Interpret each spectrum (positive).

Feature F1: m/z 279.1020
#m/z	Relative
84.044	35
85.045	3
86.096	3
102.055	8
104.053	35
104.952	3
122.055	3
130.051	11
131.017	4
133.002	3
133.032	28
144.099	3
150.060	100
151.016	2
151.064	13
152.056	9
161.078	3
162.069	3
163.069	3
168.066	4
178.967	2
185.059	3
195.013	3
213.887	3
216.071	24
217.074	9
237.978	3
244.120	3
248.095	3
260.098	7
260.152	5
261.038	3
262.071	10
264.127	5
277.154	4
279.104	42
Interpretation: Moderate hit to gamma-Glutamylmethionine, OC(=O)C(CCSC)N=C(O)CCC(N)C(=O)O; C10H18N2O5S as [M+H]+. The formula is firmer than the structure. Compound class: Organic acids and derivatives / Carboxylic acids and derivatives. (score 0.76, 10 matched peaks). RT 54 s.
Peak assignments: 84.044: C4H6NO+; 102.055: C4H8NO2+; 104.053: C4H10NS+; 130.051: C5H8NO3+; 131.017: C5H7O2S+; 133.032: C5H9O2S+; 150.060: C5H12NO2S+; 168.066: C8H10NO3+; 216.071: C9H14NO3S+; 279.104: C10H19N2O5S+ precursor

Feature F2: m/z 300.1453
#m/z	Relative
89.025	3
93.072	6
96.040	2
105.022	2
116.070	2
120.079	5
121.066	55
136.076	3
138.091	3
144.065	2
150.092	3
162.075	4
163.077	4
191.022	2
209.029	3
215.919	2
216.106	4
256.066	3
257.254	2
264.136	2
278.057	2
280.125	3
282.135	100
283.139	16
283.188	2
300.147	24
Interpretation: Ion C14H22NO6+, likely [M+H]+ of C14H21NO6; structure open. RT 67 s.
Peak assignments: 121.066: C8H9O+; 163.077: C10H11O2+; 282.135: C14H20NO5+; 300.147: C14H22NO6+ precursor
Candidates for C14H21NO6 [M+H]+, with the chance of each: Oc1ccc(CCNCC2(O)OCC(O)C(O)C2O)cc1 (in silico) (0.06); OCC1OC(O)(CNCCc2ccc(O)cc2)C(O)C1O (in silico) (0.05); none of these (0.89)

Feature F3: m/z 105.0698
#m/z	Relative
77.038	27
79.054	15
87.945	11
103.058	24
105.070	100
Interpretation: Composition C8H9+; not identified further. Likely class: Unsaturated hydrocarbons. RT 92 s.
Peak assignments: 77.038: C6H5+; 79.054: C6H7+; 105.070: C8H9+ precursor

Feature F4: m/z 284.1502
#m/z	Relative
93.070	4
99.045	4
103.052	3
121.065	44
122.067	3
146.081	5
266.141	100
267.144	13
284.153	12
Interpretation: Ion C14H22NO5+, likely [M+H]+ of C14H21NO5; structure open. RT 94 s.
Peak assignments: 93.070: C7H9+; 99.045: C5H7O2+; 121.065: C8H9O+; 266.141: C14H20NO4+; 284.153: C14H22NO5+ precursor

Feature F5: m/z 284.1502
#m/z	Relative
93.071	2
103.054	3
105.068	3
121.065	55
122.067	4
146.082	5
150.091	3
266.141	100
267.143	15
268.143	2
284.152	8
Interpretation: Ion C14H22NO5+, likely [M+H]+ of C14H21NO5; structure open. RT 129 s.
Peak assignments: 121.065: C8H9O+; 146.082: C6H12NO3+; 266.141: C14H20NO4+; 284.152: C14H22NO5+ precursor

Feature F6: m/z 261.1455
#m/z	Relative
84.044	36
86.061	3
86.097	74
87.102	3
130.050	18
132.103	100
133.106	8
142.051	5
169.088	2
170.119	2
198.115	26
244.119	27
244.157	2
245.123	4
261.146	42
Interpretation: gamma-Glutamylleucine, C11H20N2O5, [M+H]+, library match (level 2). SMILES CC(C)CC(NC(=O)CCC(N)C(=O)O)C(=O)O Isomers are not excluded. Compound class: Organic acids and derivatives > Carboxylic acids and derivatives. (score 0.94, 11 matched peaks). RT 156 s.
Peak assignments: 84.044: C4H6NO+; 86.061: C4H8NO+; 86.097: C5H12N+; 130.050: C5H8NO3+; 132.103: C6H14NO2+; 142.051: C6H8NO3+; 170.119: C9H16NO2+; 198.115: C10H16NO3+; 244.119: C11H18NO5+; 261.146: C11H21N2O5+ precursor

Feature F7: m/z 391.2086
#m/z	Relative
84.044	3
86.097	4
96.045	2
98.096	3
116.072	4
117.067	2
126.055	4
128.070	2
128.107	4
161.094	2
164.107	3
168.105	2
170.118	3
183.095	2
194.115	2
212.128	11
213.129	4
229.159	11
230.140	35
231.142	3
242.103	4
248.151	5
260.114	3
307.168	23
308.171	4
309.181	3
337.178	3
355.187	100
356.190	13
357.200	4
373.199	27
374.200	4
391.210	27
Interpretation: Ion C17H31N2O8+, likely [M+H]+ of C17H30N2O8; structure open. Likely class: Carboxylic acids and derivatives. RT 158 s.
Peak assignments: 86.097: C5H12N+; 126.055: C6H8NO2+; 128.107: C7H14NO+; 212.128: C11H18NO3+; 229.159: C16H21O+; 230.140: C11H20NO4+; 242.103: C11H16NO5+; 248.151: C11H22NO5+; 307.168: C16H23N2O4+; 355.187: C17H27N2O6+; 373.199: C17H29N2O7+; 391.210: C17H31N2O8+ precursor
Candidates for C17H30N2O8 [M+H]+, with the chance of each: CC(C)CC(NCC(=O)C(O)C(O)C(O)CO)C(=O)N1CCCC1C(=O)O (in silico) (0.17); CCC(C)C(NCC(=O)C(O)C(O)C(O)CO)C(=O)N1CCCC1C(=O)O (in silico) (0.03); none of these (0.80)

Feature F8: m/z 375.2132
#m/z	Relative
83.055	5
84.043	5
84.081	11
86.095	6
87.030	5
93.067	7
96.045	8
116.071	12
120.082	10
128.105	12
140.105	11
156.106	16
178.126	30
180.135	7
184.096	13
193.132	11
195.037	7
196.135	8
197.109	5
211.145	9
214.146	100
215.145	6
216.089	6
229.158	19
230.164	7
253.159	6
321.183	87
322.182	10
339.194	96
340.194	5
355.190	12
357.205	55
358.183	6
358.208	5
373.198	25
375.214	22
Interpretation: Composition C17H31N2O7+; not identified further. Possibly formed in the source. RT 158 s.
Peak assignments: 84.081: C5H10N+; 93.067: C2H9N2O2+; 96.045: C5H6NO+; 116.071: C5H10NO2+; 120.082: C8H10N+; 196.135: C11H18NO2+; 197.109: C13H13N2+; 211.145: C11H19N2O2+; 214.146: C11H20NO3+; 215.145: C15H19O+; 229.158: C16H21O+; 321.183: C17H25N2O4+; 339.194: C17H27N2O5+; 357.205: C17H29N2O6+; 375.214: C17H31N2O7+ precursor

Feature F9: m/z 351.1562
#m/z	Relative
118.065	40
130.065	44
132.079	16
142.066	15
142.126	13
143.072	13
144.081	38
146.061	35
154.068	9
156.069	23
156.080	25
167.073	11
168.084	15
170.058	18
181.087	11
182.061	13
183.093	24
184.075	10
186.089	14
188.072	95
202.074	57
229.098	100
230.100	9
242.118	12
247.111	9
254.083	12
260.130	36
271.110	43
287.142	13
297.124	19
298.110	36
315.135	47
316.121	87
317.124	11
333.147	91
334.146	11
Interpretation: Ion C17H23N2O6+, likely [M+H]+ of C17H22N2O6; structure open. RT 159 s.
Peak assignments: 118.065: C8H8N+; 130.065: C9H8N+; 142.066: C10H8N+; 144.081: C10H10N+; 146.061: C9H8NO+; 156.069: C10H8N2+•; 167.073: C12H9N+•; 170.058: C8H10O4+•; 181.087: C10H13O3+; 182.061: C12H8NO+; 183.093: C12H11N2+; 188.072: C11H10NO2+; 202.074: C11H10N2O2+•; 229.098: C13H13N2O2+; 242.118: C15H16NO2+; 254.083: C15H12NO3+; 260.130: C15H18NO3+; 271.110: C15H15N2O3+; 297.124: C17H17N2O3+; 298.110: C17H16NO4+; 315.135: C17H19N2O4+; 316.121: C17H18NO5+; 333.147: C17H21N2O5+

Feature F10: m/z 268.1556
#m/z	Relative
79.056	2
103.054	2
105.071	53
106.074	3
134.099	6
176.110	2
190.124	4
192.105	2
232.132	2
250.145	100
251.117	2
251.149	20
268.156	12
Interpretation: Ion C14H22NO4+, likely [M+H]+ of C14H21NO4; structure open. RT 160 s.
Peak assignments: 105.071: C8H9+; 250.145: C14H20NO3+; 268.156: C14H22NO4+ precursor
Candidates for C14H21NO4 [M+H]+, with the chance of each: CC1OC(O)C(NCCc2ccccc2)C(O)C1O (in silico) (0.11); 2-methyl-6-(2-phenylethylamino)oxane-3,4,5-triol, CC1OC(NCCc2ccccc2)C(O)C(O)C1O (0.05); none of these (0.84)

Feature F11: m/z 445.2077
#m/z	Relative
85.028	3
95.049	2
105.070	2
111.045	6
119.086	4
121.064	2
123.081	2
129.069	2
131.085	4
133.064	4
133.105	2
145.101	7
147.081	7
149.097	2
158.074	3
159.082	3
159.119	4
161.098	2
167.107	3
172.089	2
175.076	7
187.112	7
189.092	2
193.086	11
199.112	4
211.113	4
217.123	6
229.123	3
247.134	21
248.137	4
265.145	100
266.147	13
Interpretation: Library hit: CC(C=CC1(O)C2(C)COC1(C)CC(OC1OC(CO)C(O)C(O)C1O)C2)=CC(=O)O; C21H32O10; [M+H]+. Stereochemistry is not determined. Belongs to Lipids and lipid-like molecules / Prenol lipids. RT 165 s.
Peak assignments: 85.028: C4H5O2+; 95.049: C6H7O+; 105.070: C8H9+; 111.045: C6H7O2+; 119.086: C9H11+; 123.081: C8H11O+; 133.064: C9H9O+; 145.101: C11H13+; 147.081: C10H11O+; 149.097: C10H13O+; 159.082: C11H11O+; 175.076: C11H11O2+; 187.112: C13H15O+; 189.092: C12H13O2+; 193.086: C11H13O3+; 199.112: C14H15O+; 211.113: C15H15O+; 217.123: C14H17O2+; 229.123: C15H17O2+; 247.134: C15H19O3+; 265.145: C15H21O4+

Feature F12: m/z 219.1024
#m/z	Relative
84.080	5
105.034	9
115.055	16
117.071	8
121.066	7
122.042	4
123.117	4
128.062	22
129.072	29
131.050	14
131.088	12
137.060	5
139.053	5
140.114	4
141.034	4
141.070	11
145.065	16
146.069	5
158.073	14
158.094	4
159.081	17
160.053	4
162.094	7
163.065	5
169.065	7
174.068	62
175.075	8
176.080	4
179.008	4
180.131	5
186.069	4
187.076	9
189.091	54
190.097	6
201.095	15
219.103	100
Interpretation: Composition C13H15O3+; not identified further. RT 169 s.
Peak assignments: 105.034: C7H5O+; 115.055: C9H7+; 117.071: C9H9+; 128.062: C10H8+•; 131.050: C9H7O+; 137.060: C8H9O2+; 141.070: C11H9+; 145.065: C10H9O+; 158.073: C11H10O+•; 159.081: C11H11O+; 169.065: C12H9O+; 174.068: C11H10O2+•; 175.075: C11H11O2+; 187.076: C12H11O2+; 189.091: C12H13O2+; 219.103: C13H15O3+ precursor

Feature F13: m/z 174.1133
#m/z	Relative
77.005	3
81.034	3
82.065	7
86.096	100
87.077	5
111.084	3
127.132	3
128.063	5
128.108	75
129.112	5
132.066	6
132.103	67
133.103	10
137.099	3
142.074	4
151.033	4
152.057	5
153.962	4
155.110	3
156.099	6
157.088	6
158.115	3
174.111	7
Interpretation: Putatively N-acetyl-l-leucine (C8H15NO3, [M+H]+): CC(=O)NC(CC(C)C)C(=O)O Ambiguous: N-Acetyl-D-allo-isoleucine (CCC(C)C(NC(C)=O)C(=O)O) fits too. Belongs to Carboxylic acids and derivatives. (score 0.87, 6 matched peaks). RT 169 s.
Peak assignments: 86.096: C5H12N+; 128.108: C7H14NO+; 132.103: C6H14NO2+; 174.111: C8H16NO3+ precursor

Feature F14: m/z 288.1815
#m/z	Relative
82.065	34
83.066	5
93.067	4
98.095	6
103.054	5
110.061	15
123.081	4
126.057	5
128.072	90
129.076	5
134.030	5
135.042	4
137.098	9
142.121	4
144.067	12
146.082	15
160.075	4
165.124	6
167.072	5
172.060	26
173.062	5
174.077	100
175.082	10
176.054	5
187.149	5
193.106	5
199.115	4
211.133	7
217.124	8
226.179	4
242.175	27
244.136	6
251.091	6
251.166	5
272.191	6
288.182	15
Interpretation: Composition C14H26NO5+; not identified further. Likely class: Carboxylic acids and derivatives. RT 170 s.
Peak assignments: 82.065: C5H8N+; 103.054: C8H7+; 110.061: C6H8NO+; 123.081: C8H11O+; 128.072: C6H10NO2+; 144.067: C6H10NO3+; 146.082: C6H12NO3+; 172.060: C7H10NO4+; 174.077: C7H12NO4+; 211.133: C12H19O3+; 217.124: C14H17O2+; 242.175: C13H24NO3+; 288.182: C14H26NO5+ precursor

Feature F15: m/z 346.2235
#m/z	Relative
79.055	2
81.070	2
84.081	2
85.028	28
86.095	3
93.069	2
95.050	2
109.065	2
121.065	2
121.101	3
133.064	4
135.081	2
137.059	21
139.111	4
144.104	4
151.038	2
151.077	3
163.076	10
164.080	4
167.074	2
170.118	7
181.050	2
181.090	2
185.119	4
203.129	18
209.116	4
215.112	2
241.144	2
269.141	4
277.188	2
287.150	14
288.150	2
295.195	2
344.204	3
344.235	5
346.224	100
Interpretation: Fragments are those of a acylcarnitine. Mass fits CAR 10:1;O2, C17H31NO6, as [M+H]+. Only the carbons, unsaturation and extra oxygens of the chain are known. RT 173 s.
Peak assignments: 79.055: C6H7+; 81.070: C6H9+; 84.081: C5H10N+; 85.028: C4H5O2+; 95.050: C6H7O+; 109.065: C7H9O+; 121.065: C8H9O+; 121.101: C9H13+; 135.081: C9H11O+; 137.059: C8H9O2+; 139.111: C9H15O+; 151.077: C9H11O2+; 163.076: C10H11O2+; 170.118: C9H16NO2+; 181.050: C9H9O4+; 203.129: C10H19O4+; 241.144: C13H21O4+; 269.141: C14H21O5+; 287.150: C14H23O6+; 346.224: C17H32NO6+ precursor

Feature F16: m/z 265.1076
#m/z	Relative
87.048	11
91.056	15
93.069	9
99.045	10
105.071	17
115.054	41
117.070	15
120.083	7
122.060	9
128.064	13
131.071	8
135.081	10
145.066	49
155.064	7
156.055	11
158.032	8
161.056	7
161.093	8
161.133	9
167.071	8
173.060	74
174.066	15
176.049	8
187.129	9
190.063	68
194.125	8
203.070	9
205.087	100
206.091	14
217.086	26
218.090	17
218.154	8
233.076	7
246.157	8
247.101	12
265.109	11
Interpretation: Composition C14H17O5+; not identified further. RT 174 s.
Peak assignments: 93.069: C7H9+; 99.045: C5H7O2+; 105.071: C8H9+; 115.054: C9H7+; 117.070: C9H9+; 131.071: C6H11O3+; 135.081: C9H11O+; 145.066: C10H9O+; 167.071: C9H11O3+; 173.060: C11H9O2+; 190.063: C11H10O3+•; 203.070: C12H11O3+; 205.087: C12H13O3+; 217.086: C13H13O3+; 265.109: C14H17O5+ precursor

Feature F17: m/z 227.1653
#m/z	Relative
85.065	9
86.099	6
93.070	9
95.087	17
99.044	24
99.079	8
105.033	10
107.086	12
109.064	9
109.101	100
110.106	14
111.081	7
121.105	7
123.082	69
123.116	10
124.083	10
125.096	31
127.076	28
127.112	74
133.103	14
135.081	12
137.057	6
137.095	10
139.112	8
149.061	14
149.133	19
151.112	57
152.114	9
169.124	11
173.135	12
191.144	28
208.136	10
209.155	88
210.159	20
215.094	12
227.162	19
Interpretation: Composition C13H23O3+; not identified further. RT 177 s.
Peak assignments: 85.065: C5H9O+; 93.070: C7H9+; 99.044: C5H7O2+; 105.033: C7H5O+; 107.086: C8H11+; 109.101: C8H13+; 111.081: C7H11O+; 123.082: C8H11O+; 123.116: C9H15+; 125.096: C8H13O+; 127.076: C7H11O2+; 127.112: C8H15O+; 133.103: C10H13+; 139.112: C9H15O+; 149.133: C11H17+; 151.112: C10H15O+; 191.144: C13H19O+; 209.155: C13H21O2+

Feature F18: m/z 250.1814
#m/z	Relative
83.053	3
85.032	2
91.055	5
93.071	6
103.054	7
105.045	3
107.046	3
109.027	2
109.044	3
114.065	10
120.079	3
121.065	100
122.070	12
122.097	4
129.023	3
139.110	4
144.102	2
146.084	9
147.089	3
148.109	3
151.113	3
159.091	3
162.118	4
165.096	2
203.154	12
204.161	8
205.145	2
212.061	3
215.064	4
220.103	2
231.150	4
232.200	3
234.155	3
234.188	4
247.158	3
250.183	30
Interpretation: Composition C15H24NO2+; not identified further. RT 177 s.
Peak assignments: 91.055: C7H7+; 93.071: C7H9+; 103.054: C8H7+; 121.065: C8H9O+; 250.183: C15H24NO2+ precursor

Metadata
Organism or sample type: Homo sapiens
Acquired on: maXis
Treatment: antibiotic use: <1 week
Extract: 90% ethanol
Cesarean delivery: No
Clinical group: rotavirus vaccine responder
Material: stool
Dataset: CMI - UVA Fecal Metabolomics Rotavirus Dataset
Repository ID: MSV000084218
